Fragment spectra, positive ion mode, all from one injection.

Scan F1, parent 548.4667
281.2666 (5), 302.1674 (5), 305.1063 (7), 340.3817 (7), 380.3199 (7), 436.9284 (5), 462.9515 (5), 471.4730 (6), 474.5655 (11), 475.4887 (70), 476.4999 (7), 488.0437 (25), 489.2336 (23), 490.4625 (15, C32H60NO2+ (loss of C2H2O2)), 505.3217 (5), 506.5996 (8), 513.5030 (6), 517.0302 (5), 520.5619 (5), 530.4564 (100, C34H60NO3+ (loss of H2O)), 531.4637 (68, C34H61NO3+•), 539.8441 (11)
Which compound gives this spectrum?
Ion formula C34H62NO4+; adduct and structure open. (p = 0.94). It comes off at 5223 s.

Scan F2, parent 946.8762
95.0855 (55, C7H11+), 97.1011 (32, C7H13+), 109.1011 (47, C8H13+), 111.1168 (19, C8H15+), 121.1010 (21, C9H13+), 123.1167 (27, C9H15+), 135.1167 (22, C10H15+), 184.0729 (29), 265.2523 (17, C18H33O+), 549.4873 (17, C35H65O4+), 563.5024 (32, C36H67O4+), 577.5186 (24, C37H69O4+), 591.5336 (81, C38H71O4+), 605.5485 (21, C39H73O4+), 619.5648 (80, C40H75O4+), 645.5812 (29, C42H77O4+), 647.5960 (100, C42H79O4+), 659.5963 (35, C43H79O4+), 661.6118 (26, C43H81O4+), 673.6115 (61, C44H81O4+), 675.6274 (30, C44H83O4+), 687.6265 (50, C45H83O4+)
What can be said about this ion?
Lipid: TG 57:2 (C60H112O6, [M+NH4]+). Only the total of carbons and double bonds is known. It comes off at 4348 s.

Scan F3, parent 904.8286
95.0854 (31, C7H11+), 97.1010 (15, C7H13+), 109.1009 (25, C8H13+), 111.1166 (9, C8H15+), 121.1010 (12, C9H13+), 123.1165 (14, C9H15+), 135.1165 (12, C10H15+), 137.1322 (7, C10H17+), 149.1320 (8, C11H17+), 247.2413 (6, C18H31+), 265.2517 (18, C18H33O+), 267.2673 (7, C18H35O+), 549.4872 (6, C35H65O4+), 575.5015 (8, C37H67O4+), 577.5180 (24, C37H69O4+), 579.5338 (16, C37H71O4+), 603.5336 (77, C39H71O4+), 605.5485 (100, C39H73O4+), 607.5648 (18, C39H75O4+), 631.5643 (34, C41H75O4+), 633.5803 (12, C41H77O4+), 659.5970 (6, C43H79O4+)
Identity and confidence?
triacylglycerol; TG 54:2; C57H106O6; [M+NH4]+. It comes off at 4310 s.

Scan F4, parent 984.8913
91.0542 (9, C7H7+), 93.0698 (28, C7H9+), 95.0854 (100, C7H11+), 97.1011 (43, C7H13+), 105.0698 (10, C8H9+), 107.0854 (24, C8H11+), 109.1010 (76, C8H13+), 111.1167 (23, C8H15+), 119.0853 (9, C9H11+), 121.1010 (52, C9H13+), 123.1166 (41, C9H15+), 133.1009 (11, C10H13+), 135.1166 (42, C10H15+), 137.1321 (18, C10H17+), 147.1165 (8, C11H15+), 149.1322 (20, C11H17+), 151.1478 (9, C11H19+), 163.1477 (13, C12H19+), 265.2520 (10, C18H33O+), 629.5499 (13, C41H73O4+), 685.6120 (16, C45H81O4+), 687.6269 (14, C45H83O4+)
Identity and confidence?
Ion formula probably C63H118NO6+. It comes off at 4343 s.

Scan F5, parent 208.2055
166.1586 (1, C11H20N+ (loss of C3H6)), 206.1902 (1), 208.2054 (100, C14H26N+ precursor)
Identity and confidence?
Ion formula C14H26N+; adduct and structure open. (p = 1.00). It comes off at 5027 s.

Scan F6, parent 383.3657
95.0855 (13, C7H11+), 109.1011 (12, C8H13+), 121.1011 (7, C9H13+), 123.1166 (10, C9H15+), 135.1166 (8, C10H15+), 147.1167 (9, C11H15+), 149.1323 (11, C11H17+), 161.1322 (12, C12H17+), 163.1479 (10, C12H19+), 175.1478 (14, C13H19+), 189.1635 (11, C14H21+), 203.1791 (9, C15H23+), 215.1791 (6, C16H23+), 217.1946 (8, C16H25+), 229.1947 (11, C17H25+), 257.2260 (7, C19H29+), 259.2416 (7, C19H31+), 271.2414 (9, C20H31+), 287.2729 (8, C21H35+ (loss of C7H12)), 301.2885 (17, C22H37+ (loss of C6H10)), 313.2885 (11, C23H37+ (loss of C5H10)), 383.3656 (100, C28H47+ precursor)
What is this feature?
Ion formula C28H47+; adduct and structure open. Class: Steroids and steroid derivatives. (p = 0.95). It comes off at 4389 s.

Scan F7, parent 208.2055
166.1589 (1, C11H20N+ (loss of C3H6)), 206.1900 (1), 208.2055 (100, C14H26N+ precursor)
Annotation?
Ion formula C14H26N+; adduct and structure open. (p = 1.00). It comes off at 5109 s.

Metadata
Sample origin: Homo sapiens
Instrument: LTQ Orbitrap Velos
Preparation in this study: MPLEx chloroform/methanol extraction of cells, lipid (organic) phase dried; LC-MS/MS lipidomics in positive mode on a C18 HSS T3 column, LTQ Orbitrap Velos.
Time: 48 h
Material: primary lung fibroblasts
Treatment: mock infection (control)
Method: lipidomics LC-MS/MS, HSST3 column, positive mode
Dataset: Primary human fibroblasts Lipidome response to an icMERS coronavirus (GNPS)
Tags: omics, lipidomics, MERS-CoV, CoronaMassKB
